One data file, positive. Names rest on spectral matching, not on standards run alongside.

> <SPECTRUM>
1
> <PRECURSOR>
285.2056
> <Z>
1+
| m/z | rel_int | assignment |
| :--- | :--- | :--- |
| 55.0183 | 6 | C3H3O+ |
| 56.9652 | 6 |  |
| 71.0494 | 11 | C4H7O+ |
| 95.0856 | 5 | C7H11+ (C9H18O4 lost) |
| 97.0648 | 100 | C6H9O+ (C10H20O3 lost) |
| 107.0854 | 6 | C8H11+ (C8H18O4 lost) |
| 123.1169 | 5 | C9H15+ (C7H14O4 lost) |
| 147.0439 | 12 |  |
| 147.1171 | 5 | C11H15+ (C5H14O4 lost) |
| 149.0598 | 5 | C9H9O2+ (C7H20O2 lost) |
| 161.0594 | 6 |  |
| 189.1634 | 4 | C14H21+ (C2H8O4 lost) |
| 221.1898 | 6 | C15H25O+ (CH2O2 + H2O lost) |
| 225.0901 | 5 |  |
| 239.0226 | 50 |  |
| 249.1838 | 9 |  |
| 253.0856 | 11 |  |
| 257.0330 | 22 |  |
| 267.1952 | 47 | C16H27O3+ (H2O lost) |
Assignment: Ion formula C16H29O4+; adduct and structure open. Elutes at 160 s.

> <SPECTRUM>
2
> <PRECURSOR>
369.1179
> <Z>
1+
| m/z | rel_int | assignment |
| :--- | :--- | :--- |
| 91.0542 | 17 | C7H7+ |
| 141.0184 | 4 | C6H5O4+ |
| 145.0284 | 29 | C9H5O2+ |
| 177.0546 | 100 | C10H9O3+ (C7H12O6 lost) |
| 178.0579 | 6 |  |
| 193.0860 | 6 | C11H13O3+ (C6H8O6 lost) |
Assignment: Ion formula C17H21O9+; adduct and structure open. Elutes at 160 s.

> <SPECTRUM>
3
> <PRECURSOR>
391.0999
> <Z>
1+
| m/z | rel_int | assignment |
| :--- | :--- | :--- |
| 113.0604 | 1 |  |
| 119.0489 | 2 |  |
| 130.9819 | 1 |  |
| 145.0282 | 5 |  |
| 147.0440 | 25 |  |
| 151.0382 | 2 | C8H7O3+ |
| 177.0547 | 18 | C10H9O3+ |
| 178.0583 | 1 |  |
| 179.0314 | 2 | C7H8NaO4+ |
| 197.0419 | 9 | C7H10NaO5+ (C10H10O4 lost) |
| 199.0361 | 17 | C10H8NaO3+ (C7H12O6 lost) |
| 215.0525 | 25 | C7H12NaO6+ (C10H8O3 lost) |
| 221.0497 | 1 |  |
| 345.0925 | 2 |  |
| 364.3940 | 1 |  |
| 373.0893 | 2 | C17H18NaO8+ (H2O lost) |
| 391.0997 | 100 | precursor |
Assignment: C17H20O9, [M+Na]+: Methyl chlorogenate or an isomer (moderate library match). O=C(C=Cc1ccc(O)c(O)c1)OC1CC(O)(C(=O)OC)CC(O)C1O The isomer 3-O-Feruloylquinic acid (COc1cc(C=CC(=O)OC2CC(O)(C(=O)O)CC(O)C2O)ccc1O) fits about as well. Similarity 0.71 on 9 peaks. Elutes at 159 s.

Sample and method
Source given for the study: C57BL/6N
Mass spectrometer: Q Exactive
Time: pre sleep deprivation
Latitude and longitude as deposited: 42.06 N, 87.67 W
Method: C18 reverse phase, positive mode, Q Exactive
Material: rodent bedding
Extract: methanol-water (1:1)
Data set: ONR Primary - Stool
